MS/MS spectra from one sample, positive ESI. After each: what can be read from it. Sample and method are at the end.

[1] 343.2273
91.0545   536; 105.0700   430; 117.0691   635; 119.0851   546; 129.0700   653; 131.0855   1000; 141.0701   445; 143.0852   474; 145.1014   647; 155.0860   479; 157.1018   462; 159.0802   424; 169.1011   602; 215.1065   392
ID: Ion formula C22H31O3+; adduct and structure open. Confidence 1.00. Eluted at 337 s.
Assigned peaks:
- 91.0545 C7H7+
- 105.0700 C8H9+
- 119.0851 C9H11+
- 129.0700 C10H9+
- 131.0855 C10H11+
- 141.0701 C11H9+
- 143.0852 C11H11+
- 145.1014 C11H13+
- 155.0860 C12H11+
- 157.1018 C12H13+
- 159.0802 C11H11O+
- 169.1011 C13H13+
- 215.1065 C14H15O2+

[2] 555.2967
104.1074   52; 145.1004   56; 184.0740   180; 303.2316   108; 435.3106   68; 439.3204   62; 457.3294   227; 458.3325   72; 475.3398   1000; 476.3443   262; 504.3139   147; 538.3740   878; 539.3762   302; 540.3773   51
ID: C27H48NaO8S+; most likely C27H48O8S as [M+Na]+. No structure assigned. Class: Steroids and steroid derivatives. Confidence 0.97. Eluted at 341 s.
Assigned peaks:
- 184.0740 C9H12O4+•
- 303.2316 C20H31O2+
- 457.3294 C27H46NaO4+ (loss of H2O4S)
- 475.3398 C27H48NaO5+ (loss of SO3)

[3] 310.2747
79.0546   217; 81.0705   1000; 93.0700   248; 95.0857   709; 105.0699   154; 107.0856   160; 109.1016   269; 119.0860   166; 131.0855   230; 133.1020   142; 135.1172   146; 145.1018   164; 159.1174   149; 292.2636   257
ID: Ion formula C19H36NO2+; adduct and structure open. Confidence 1.00. Eluted at 350 s.
Assigned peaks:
- 79.0546 C6H7+
- 81.0705 C6H9+
- 93.0700 C7H9+
- 95.0857 C7H11+
- 105.0699 C8H9+
- 107.0856 C8H11+
- 109.1016 C8H13+
- 119.0860 C9H11+
- 131.0855 C10H11+
- 133.1020 C10H13+
- 135.1172 C10H15+
- 145.1018 C11H13+
- 159.1174 C12H15+
- 292.2636 C19H34NO+ (loss of H2O)

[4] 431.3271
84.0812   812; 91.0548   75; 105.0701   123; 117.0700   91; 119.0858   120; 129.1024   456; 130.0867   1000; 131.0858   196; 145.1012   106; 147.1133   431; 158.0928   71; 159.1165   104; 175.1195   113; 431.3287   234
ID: [M+H]+ of FA 20:5 amide of lysine, C26H42N2O3; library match, given at the level the spectrum supports. Double-bond position and branching are not determined. Compound class: N-acyl amide. Eluted at 350 s.
Assigned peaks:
- 84.0812 C5H10N+
- 91.0548 C7H7+
- 105.0701 C8H9+
- 117.0700 C9H9+
- 119.0858 C9H11+
- 129.1024 C6H13N2O+
- 130.0867 C6H12NO2+
- 131.0858 C10H11+
- 145.1012 C11H13+
- 147.1133 C6H15N2O2+
- 159.1165 C12H15+
- 431.3287 C26H43N2O3+ (precursor)

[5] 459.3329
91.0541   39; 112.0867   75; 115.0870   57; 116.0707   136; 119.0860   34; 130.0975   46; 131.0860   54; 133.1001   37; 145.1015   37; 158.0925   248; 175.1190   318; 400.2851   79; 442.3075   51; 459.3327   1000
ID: C26H43N4O3+; most likely C26H42N4O3 as [M+H]+. No structure assigned. Class: Carboxylic acids and derivatives. Confidence 0.99. Eluted at 354 s.
Assigned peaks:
- 91.0541 C7H7+
- 112.0867 C5H10N3+
- 115.0870 C5H11N2O+
- 116.0707 C5H10NO2+
- 119.0860 C9H11+
- 130.0975 C5H12N3O+
- 131.0860 C10H11+
- 145.1015 C11H13+
- 158.0925 C6H12N3O2+
- 175.1190 C6H15N4O2+
- 400.2851 C25H38NO3+ (loss of CH5N3)
- 442.3075 C26H40N3O3+ (loss of NH3)
- 459.3327 C26H43N4O3+ (precursor)

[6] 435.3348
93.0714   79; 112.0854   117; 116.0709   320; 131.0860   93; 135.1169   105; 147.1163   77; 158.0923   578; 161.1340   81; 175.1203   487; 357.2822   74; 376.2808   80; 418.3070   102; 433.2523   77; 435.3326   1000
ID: C24H43N4O3+; most likely C24H42N4O3 as [M+H]+. No structure assigned. Class: Carboxylic acids and derivatives. Confidence 0.93. Eluted at 354 s.
Assigned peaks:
- 116.0709 C5H10NO2+
- 131.0860 C10H11+
- 135.1169 C10H15+
- 147.1163 C11H15+
- 158.0923 C6H12N3O2+
- 418.3070 C24H40N3O3+ (loss of NH3)
- 435.3326 C24H43N4O3+ (precursor)

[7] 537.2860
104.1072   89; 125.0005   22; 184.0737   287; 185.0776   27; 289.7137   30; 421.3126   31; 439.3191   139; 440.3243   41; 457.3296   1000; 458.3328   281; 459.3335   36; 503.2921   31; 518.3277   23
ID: C27H46NaO7S+; most likely C27H46O7S as [M+Na]+. No structure assigned. Class: Steroids and steroid derivatives. Confidence 0.97. Eluted at 357 s.
Assigned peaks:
- 184.0737 C9H12O4+•
- 439.3191 C27H44NaO3+ (loss of H2O4S)
- 457.3296 C27H46NaO4+ (loss of SO3)

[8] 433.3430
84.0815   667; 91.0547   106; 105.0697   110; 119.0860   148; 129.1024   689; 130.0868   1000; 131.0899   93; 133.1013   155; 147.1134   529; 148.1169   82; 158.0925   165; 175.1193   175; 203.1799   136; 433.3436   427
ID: [M+H]+ of FA 20:4 amide of lysine, C26H44N2O3. Confidence 0.93. Eluted at 365 s.
Assigned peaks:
- 84.0815 C5H10N+
- 91.0547 C7H7+
- 105.0697 C8H9+
- 119.0860 C9H11+
- 129.1024 C6H13N2O+
- 130.0868 C6H12NO2+
- 133.1013 C10H13+
- 147.1134 C6H15N2O2+
- 203.1799 C15H23+
- 433.3436 C26H45N2O3+ (precursor)

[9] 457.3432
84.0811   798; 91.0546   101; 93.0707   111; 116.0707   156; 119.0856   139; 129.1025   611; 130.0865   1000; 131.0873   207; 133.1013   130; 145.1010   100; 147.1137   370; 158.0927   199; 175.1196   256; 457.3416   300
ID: Tentative: FA 22:6 amide of lysine (C28H44N2O3, [M+H]+). The chain is known only by its carbons and double bonds. Compound class: N-acyl amide. Eluted at 366 s.
Assigned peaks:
- 84.0811 C5H10N+
- 91.0546 C7H7+
- 93.0707 C7H9+
- 119.0856 C9H11+
- 129.1025 C6H13N2O+
- 130.0865 C6H12NO2+
- 133.1013 C10H13+
- 145.1010 C11H13+
- 147.1137 C6H15N2O2+
- 457.3416 C28H45N2O3+ (precursor)

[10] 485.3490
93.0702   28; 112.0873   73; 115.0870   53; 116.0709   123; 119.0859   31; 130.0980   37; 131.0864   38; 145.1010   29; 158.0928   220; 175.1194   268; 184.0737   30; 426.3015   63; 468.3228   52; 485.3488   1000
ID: C28H44N4O3, seen as [M+H]+: FA 22:6 amide of arginine. Belongs to N-acyl amide. Eluted at 368 s.
Assigned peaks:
- 93.0702 C7H9+
- 112.0873 C5H10N3+
- 115.0870 C5H11N2O+
- 116.0709 C5H10NO2+
- 119.0859 C9H11+
- 130.0980 C5H12N3O+
- 131.0864 C10H11+
- 145.1010 C11H13+
- 158.0928 C6H12N3O2+
- 175.1194 C6H15N4O2+
- 426.3015 C27H40NO3+ (loss of CH5N3)
- 468.3228 C28H42N3O3+ (loss of NH3)
- 485.3488 C28H45N4O3+ (precursor)

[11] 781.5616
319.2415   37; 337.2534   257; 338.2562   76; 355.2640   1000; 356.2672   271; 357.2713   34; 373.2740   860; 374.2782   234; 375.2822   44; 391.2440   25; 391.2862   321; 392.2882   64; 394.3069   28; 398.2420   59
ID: Ion formula C48H77O8+; adduct and structure open. Class: Steroids and steroid derivatives. Confidence 1.00. Eluted at 369 s.
Assigned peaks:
- 337.2534 C24H33O+
- 355.2640 C24H35O2+
- 373.2740 C24H37O3+
- 391.2862 C24H39O4+

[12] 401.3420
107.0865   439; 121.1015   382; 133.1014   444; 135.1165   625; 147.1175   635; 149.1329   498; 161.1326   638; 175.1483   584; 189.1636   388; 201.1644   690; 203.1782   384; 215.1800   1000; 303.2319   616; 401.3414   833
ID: Ion formula C27H45O2+; adduct and structure open. Class: Steroids and steroid derivatives. Confidence 0.99. Eluted at 372 s.
Assigned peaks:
- 107.0865 C8H11+
- 121.1015 C9H13+
- 133.1014 C10H13+
- 135.1165 C10H15+
- 147.1175 C11H15+
- 149.1329 C11H17+
- 161.1326 C12H17+
- 175.1483 C13H19+
- 189.1636 C14H21+
- 201.1644 C15H21+
- 215.1800 C16H23+
- 303.2319 C20H31O2+ (loss of C7H14)
- 401.3414 C27H45O2+ (precursor)

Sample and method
Organism or sample type: Kyphosus
Acquired on: maXis
Preparation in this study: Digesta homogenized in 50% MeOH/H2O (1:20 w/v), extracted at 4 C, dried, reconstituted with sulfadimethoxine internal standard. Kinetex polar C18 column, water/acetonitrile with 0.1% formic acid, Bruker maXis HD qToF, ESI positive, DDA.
Sample metadata: extract: 50% MeOH/H2O; method: polar C18, ESI positive, DDA, maXis HD; material: gut digesta; gut section: midgut 1
Dataset: Fishgut Samples from Kona June 2019
